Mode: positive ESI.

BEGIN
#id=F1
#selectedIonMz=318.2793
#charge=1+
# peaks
  81.0700: 2 <C6H9+>
  95.0855: 2 <C7H11+>
  113.0597: 13
  170.1901: 2 <C11H24N+>
  183.1743: 5 <C12H23O+>
  300.2685: 44 <C21H34N+>
  318.2791: 100 <C21H36NO+ precursor>
END
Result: The ion is C21H36NO+. Estimated probability 1.00. Eluted at 9.4 min.

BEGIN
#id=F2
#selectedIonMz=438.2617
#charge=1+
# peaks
  81.0700: 8 <C6H9+>
  83.0857: 8 <C6H11+>
  93.0700: 8 <C7H9+>
  95.0492: 6 <C6H7O+>
  95.0855: 12 <C7H11+>
  97.0648: 6 <C6H9O+>
  97.1012: 6 <C7H13+>
  107.0856: 10 <C8H11+>
  109.1012: 10 <C8H13+>
  119.0855: 7 <C9H11+>
  121.1011: 12
  123.1168: 6 <C9H15+>
  133.1010: 7 <C10H13+>
  135.1168: 8 <C10H15+>
  145.1011: 6 <C11H13+>
  147.1168: 5 <C11H15+>
  149.1324: 5 <C11H17+>
  297.2424: 100 <C18H33O3+>
END
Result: Lipid: LPE 15:1 (C20H40NO7P, [M+H]+). The chain is known only by its carbons and double bonds. Eluted at 9.5 min.

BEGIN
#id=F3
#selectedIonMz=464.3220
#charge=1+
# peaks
  81.0700: 5 <C6H9+>
  95.0855: 6 <C7H11+>
  109.1012: 50 <C8H13+>
  119.0855: 7 <C9H11+>
  137.0961: 5 <C9H13O+>
  155.1066: 7 <C9H15O2+>
  173.1173: 18 <C9H17O3+>
  383.2429: 100 <C21H35O6+>
END
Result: Likely formula C23H42O8 ([M+NH4]+, ion C23H46NO8+). Estimated probability 0.96. Eluted at 9.9 min.

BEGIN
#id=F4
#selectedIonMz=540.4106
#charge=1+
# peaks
  81.0700: 13 <C6H9+>
  97.0648: 7 <C6H9O+>
  99.0804: 35 <C6H11O+>
  101.0961: 11 <C6H13O+>
  115.0753: 32 <C6H11O2+>
  117.0910: 16 <C6H13O2+>
  157.1223: 100 <C9H17O2+>
  175.1331: 8 <C9H19O3+>
  215.1639: 9 <C12H23O3+>
END
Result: Likely formula C27H54O9 ([M+NH4]+, ion C27H58NO9+). Likely class: Organooxygen compounds. Estimated probability 0.96. Eluted at 10.0 min.
Possible structures for C27H54O9 [M+NH4]+ (probability): C=CCOCC(C)OCC(C)OCC(C)OCC(C)OCC(C)OCC(C)OCC(C)OCC(C)O (in silico): 20%; not listed: 80%

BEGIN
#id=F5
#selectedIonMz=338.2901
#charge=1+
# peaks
  85.1012: 18 <C6H13+>
  89.0597: 100
  107.0702: 6 <C4H11O3+>
  133.0858: 43
  151.0964: 6 <C6H15O4+>
  177.1120: 11
  195.1225: 39 <C8H19O5+>
  215.2005: 6
  321.2634: 45 <C17H37O5+>
END
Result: Likely formula C17H36O5 ([M+NH4]+, ion C17H40NO5+). Likely class: Organooxygen compounds. Estimated probability 1.00. Eluted at 10.0 min.
Possible structures for C17H36O5 [M+NH4]+ (probability): 2-[2-[2-(2-nonoxyethoxy)ethoxy]ethoxy]ethanol, CCCCCCCCCOCCOCCOCCOCCO: 34%; 2-[2-[2-[2-(7-methyloctoxy)ethoxy]ethoxy]ethoxy]ethanol, CC(C)CCCCCCOCCOCCOCCOCCO: 6%; not listed: 60%

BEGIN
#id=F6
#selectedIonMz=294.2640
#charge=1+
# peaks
  85.1012: 21 <C6H13+>
  89.0597: 100
  107.0702: 6 <C4H11O3+>
  133.0858: 30
  151.0964: 74 <C6H15O4+>
  277.2379: 26 <C15H33O4+>
END
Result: Likely formula C15H32O4 ([M+NH4]+, ion C15H36NO4+). Likely class: Organooxygen compounds. Estimated probability 0.99. Eluted at 10.0 min.
Possible structures for C15H32O4 [M+NH4]+ (probability): 2-[2-(2-nonoxyethoxy)ethoxy]ethanol, CCCCCCCCCOCCOCCOCCO: 45%; 2-[2-[2-(7-methyloctoxy)ethoxy]ethoxy]ethanol, CC(C)CCCCCCOCCOCCOCCO: 4%; not listed: 51%

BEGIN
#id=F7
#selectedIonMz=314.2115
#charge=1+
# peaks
  81.0700: 22 <C6H9+>
  93.0699: 8 <C7H9+>
  95.0855: 22 <C7H11+>
  107.0855: 10 <C8H11+>
  109.1012: 9 <C8H13+>
  121.1012: 11
  123.1169: 7 <C9H15+>
  135.1168: 8 <C10H15+>
  155.1430: 20 <C10H19O+>
  172.0755: 26 <C11H10NO+>
  186.0911: 11 <C12H12NO+>
  251.2368: 9
  261.2213: 13
  268.1702: 16 <C18H22NO+>
  279.2316: 30
  296.2008: 74 <C20H26NO+>
  296.2527: 11
  314.2115: 100 <C20H28NO2+ precursor>
END
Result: The ion is C20H28NO2+. Estimated probability 0.98. Eluted at 9.9 min.

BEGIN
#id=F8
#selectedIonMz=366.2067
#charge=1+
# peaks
  81.0699: 34 <C6H9+>
  93.0698: 27 <C7H9+>
  95.0854: 35 <C7H11+>
  105.0699: 29 <C8H9+>
  107.0855: 38 <C8H11+>
  109.0648: 32 <C7H9O+>
  109.1011: 30 <C8H13+>
  119.0855: 33 <C9H11+>
  121.1011: 33
  133.1011: 45 <C10H13+>
  145.1012: 36 <C11H13+>
  151.0755: 38 <C9H11O2+>
  303.1955: 43
  320.2008: 100 <C22H26NO+>
  331.1898: 35
  331.2271: 29
  348.1953: 55 <C23H26NO2+>
  349.2005: 41
END
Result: Tentative composition C23H28NO3+. Estimated probability 0.77. Eluted at 9.9 min.

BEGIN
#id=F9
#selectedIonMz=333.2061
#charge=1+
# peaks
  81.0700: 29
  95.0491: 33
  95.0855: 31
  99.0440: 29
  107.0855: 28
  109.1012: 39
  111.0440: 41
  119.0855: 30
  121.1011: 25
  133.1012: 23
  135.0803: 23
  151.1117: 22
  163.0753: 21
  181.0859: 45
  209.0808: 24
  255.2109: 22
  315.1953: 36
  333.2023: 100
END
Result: Not annotated. Eluted at 10.2 min.

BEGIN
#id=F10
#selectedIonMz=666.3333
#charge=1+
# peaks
  81.0700: 8 <C6H9+>
  83.0493: 100 <C5H7O+>
  87.0442: 24 <C4H7O2+>
  93.0699: 10 <C7H9+>
  95.0855: 10 <C7H11+>
  101.0597: 29 <C5H9O2+>
  107.0856: 10 <C8H11+>
  109.0649: 10 <C7H9O+>
  119.0851: 8 <C9H11+>
  121.1011: 8
  133.1011: 8 <C10H13+>
  135.0797: 9 <C9H11O+>
  155.0702: 66 <C8H11O3+>
  169.0859: 53 <C9H13O3+>
  173.0809: 16 <C8H13O4+>
  255.1223: 11 <C13H19O5+>
  259.1179: 11 <C12H19O6+>
  273.1328: 14 <C13H21O6+>
END
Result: Likely formula C30H48O15 ([M+NH4]+, ion C30H52NO15+). Likely class: Carboxylic acids and derivatives. Estimated probability 0.94. Eluted at 9.6 min.

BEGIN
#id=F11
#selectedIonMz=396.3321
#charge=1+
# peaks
  83.0857: 4 <C6H11+>
  85.1013: 27 <C6H13+>
  89.0598: 100 <C4H9O2+>
  95.0856: 4 <C7H11+>
  107.0855: 4 <C8H11+>
  109.1012: 5 <C8H13+>
  121.1011: 4
  127.1118: 4 <C8H15O+>
  133.0859: 69 <C6H13O3+>
  151.0966: 6 <C6H15O4+>
  177.1122: 13 <C8H17O4+>
  195.1227: 4 <C8H19O5+>
  239.1489: 51 <C10H23O6+>
  379.3053: 27 <C20H43O6+>
  396.3266: 9
END
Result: Likely formula C20H42O6 ([M+NH4]+, ion C20H46NO6+). Likely class: Organooxygen compounds. Estimated probability 0.94. Eluted at 10.3 min.
Possible structures for C20H42O6 [M+NH4]+ (probability): 2-[2-[2-[2-(2-decoxyethoxy)ethoxy]ethoxy]ethoxy]ethanol, CCCCCCCCCCOCCOCCOCCOCCOCCO: 52%; CCCCC(C)CCCCOCCOCCOCCOCCOCCO: 6%; CCCCCCC(C)CCOCCOCCOCCOCCOCCO: 5%; CC(C)CCCCCCCOCCOCCOCCOCCOCCO: 4%; CCCCCC(C)CCCOCCOCCOCCOCCOCCO: 4%; not listed: 29%

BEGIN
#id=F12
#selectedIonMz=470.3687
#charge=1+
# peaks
  81.0700: 44 <C6H9+>
  85.0650: 35 <C5H9O+>
  89.0597: 100 <C4H9O2+>
  93.0699: 51 <C7H9+>
  95.0856: 56 <C7H11+>
  105.0698: 37 <C8H9+>
  107.0856: 60 <C8H11+>
  109.0647: 35 <C7H9O+>
  109.1012: 52 <C8H13+>
  119.0855: 42 <C9H11+>
  121.1010: 47
  123.0804: 40 <C8H11O+>
  125.0960: 36 <C8H13O+>
  133.0859: 60 <C6H13O3+>
  133.1009: 50 <C10H13+>
  145.1010: 46 <C11H13+>
  147.1164: 42 <C11H15+>
  159.1167: 36 <C12H15+>
END
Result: The ion is C23H52NO8+. Estimated probability 1.00. Eluted at 10.1 min.

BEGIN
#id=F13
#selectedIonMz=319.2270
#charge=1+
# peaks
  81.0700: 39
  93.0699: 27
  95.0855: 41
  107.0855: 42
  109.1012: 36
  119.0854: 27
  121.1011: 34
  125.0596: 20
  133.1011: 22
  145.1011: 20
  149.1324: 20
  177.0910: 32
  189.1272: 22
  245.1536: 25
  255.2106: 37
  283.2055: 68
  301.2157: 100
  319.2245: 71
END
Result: Not annotated. Eluted at 10.2 min.

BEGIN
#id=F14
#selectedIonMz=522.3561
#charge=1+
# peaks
  86.0965: 9 <C5H12N+>
  124.9998: 4 <C2H6O4P+>
  184.0733: 100 <C5H15NO4P+>
  236.1493: 18
  504.3684: 5
END
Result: The ion is C26H53NO7P+. Likely class: Glycerophospholipids. Estimated probability 1.00. Eluted at 10.3 min.

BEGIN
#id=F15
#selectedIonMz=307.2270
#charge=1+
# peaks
  81.0700: 11 <C6H9+>
  93.0699: 11 <C7H9+>
  95.0855: 13 <C7H11+>
  105.0698: 10 <C8H9+>
  107.0855: 16 <C8H11+>
  109.0648: 18 <C7H9O+>
  109.1011: 12 <C8H13+>
  119.0854: 11 <C9H11+>
  121.1011: 10
  133.1011: 10 <C10H13+>
  135.0803: 11 <C9H11O+>
  163.1118: 10 <C11H15O+>
  165.1273: 11
  229.1224: 21
  261.2207: 19 <C18H29O+>
  289.1797: 15
  289.2156: 100 <C19H29O2+>
  307.2260: 28 <C19H31O3+ precursor>
END
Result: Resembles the [M+H]+ spectrum of 8-[3-oxo-2-[(E)-pent-2-enyl]cyclopenten-1-yl]octanoic acid (CCC=CCC1=C(CCCCCCCC(=O)O)CCC1=O, m/z 293.2111); the precursor differs by +CH2. Ion C19H31O3+, neutral C19H30O3. The scaffold is a hypothesis. Eluted at 8.9 min.

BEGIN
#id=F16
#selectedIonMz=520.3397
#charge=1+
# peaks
  81.0700: 6 <C6H9+>
  86.0965: 17 <C5H12N+>
  93.0699: 6 <C7H9+>
  95.0855: 5 <C7H11+>
  104.1069: 67 <C5H14NO+>
  105.0698: 5 <C8H9+>
  107.0854: 6 <C8H11+>
  109.1012: 5 <C8H13+>
  119.0854: 5 <C9H11+>
  121.1011: 5
  124.9997: 8 <C2H6O4P+>
  133.1012: 5 <C10H13+>
  145.1011: 4 <C11H13+>
  159.1168: 5 <C12H15+>
  184.0733: 100 <C5H15NO4P+>
  236.1492: 16
  502.3363: 8
END
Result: Lipid: LPC 18:2 (C26H50NO7P, [M+H]+). Eluted at 10.1 min.

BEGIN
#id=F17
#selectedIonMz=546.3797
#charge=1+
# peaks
  81.0700: 12 <C6H9+>
  93.0700: 15 <C7H9+>
  95.0491: 10 <C6H7O+>
  95.0856: 17 <C7H11+>
  99.0441: 9 <C5H7O2+>
  100.1121: 9 <C6H14N+>
  105.0700: 10 <C8H9+>
  107.0856: 17 <C8H11+>
  109.1013: 13 <C8H13+>
  119.0856: 12 <C9H11+>
  121.1011: 12
  133.1009: 12 <C10H13+>
  145.1011: 11 <C11H13+>
  147.1169: 11 <C11H15+>
  149.0962: 9 <C10H13O+>
  184.0733: 19
  236.1491: 15 <C10H22NO5+>
  546.3798: 100 <C32H52NO6+ precursor>
END
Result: Lipid: LDGTS 22:6 (C32H51NO6, [M+H]+). The chain is known only by its carbons and double bonds. Eluted at 10.1 min.

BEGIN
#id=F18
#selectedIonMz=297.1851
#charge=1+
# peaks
  81.0700: 16 <C6H9+>
  93.0698: 11 <C7H9+>
  95.0855: 24 <C7H11+>
  105.0699: 9 <C8H9+>
  107.0855: 11 <C8H11+>
  109.1012: 12 <C8H13+>
  119.0856: 11 <C9H11+>
  121.1011: 14
  123.0804: 8 <C8H11O+>
  133.1012: 10 <C10H13+>
  135.0805: 12 <C9H11O+>
  135.1165: 8 <C10H15+>
  145.1012: 9 <C11H13+>
  147.1168: 9 <C11H15+>
  189.1272: 15 <C13H17O+>
  201.1272: 11 <C14H17O+>
  279.1736: 12 <C20H23O+>
  297.1837: 100 <C20H25O2+ precursor>
END
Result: The ion is C20H25O2+. Estimated probability 0.99. Eluted at 9.6 min.

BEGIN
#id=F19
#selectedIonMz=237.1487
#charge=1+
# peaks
  81.0700: 4 <C6H9+>
  95.0855: 4 <C7H11+>
  107.0855: 7 <C8H11+>
  109.0648: 4 <C7H9O+>
  119.0855: 5 <C9H11+>
  121.1011: 5
  123.0804: 7 <C8H11O+>
  127.0753: 14
  133.1011: 5 <C10H13+>
  135.0804: 9 <C9H11O+>
  153.0910: 43 <C9H13O2+>
  163.0753: 4 <C10H11O2+>
  173.1325: 13 <C13H17+>
  175.1480: 11 <C13H19+>
  191.1429: 10 <C13H19O+>
  209.1535: 21 <C13H21O2+>
  219.1380: 28 <C14H19O2+>
  237.1484: 100 <C14H21O3+ precursor>
END
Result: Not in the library, but it fragments like Terrecyclic Acid (C=C1C(=O)CC2C3CCC(C(=O)O)C12CC3(C)C) offset by -12.0000 = -C. That gives C14H20O3 ([M+H]+). The scaffold is a hypothesis. Eluted at 10.0 min.

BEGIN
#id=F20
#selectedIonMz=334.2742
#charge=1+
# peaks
  81.0700: 6 <C6H9+>
  91.0542: 10 <C7H7+>
  95.0855: 6 <C7H11+>
  105.0699: 6 <C8H9+>
  107.0855: 7 <C8H11+>
  109.1011: 5 <C8H13+>
  119.0856: 5 <C9H11+>
  133.1011: 6 <C10H13+>
  135.0803: 5 <C9H11O+>
  186.1851: 8 <C11H24NO+>
  226.2167: 17 <C14H28NO+>
  271.1703: 8
  299.1652: 8
  299.2015: 5
  316.1978: 8
  317.1760: 13
  317.2122: 6
  334.2736: 100 <C21H36NO2+ precursor>
END
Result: The ion is C21H36NO2+. Estimated probability 0.91. Eluted at 9.2 min.

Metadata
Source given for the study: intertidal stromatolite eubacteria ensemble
MS platform: Q Exactive
Study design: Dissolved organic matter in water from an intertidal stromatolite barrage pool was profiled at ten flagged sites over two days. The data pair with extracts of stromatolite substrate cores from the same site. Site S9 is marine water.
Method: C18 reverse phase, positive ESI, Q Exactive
Setting: stromatolite barrage pool
Material: pool water (dissolved organic matter)
Extract: methanol (100%)
Site: S3
Title: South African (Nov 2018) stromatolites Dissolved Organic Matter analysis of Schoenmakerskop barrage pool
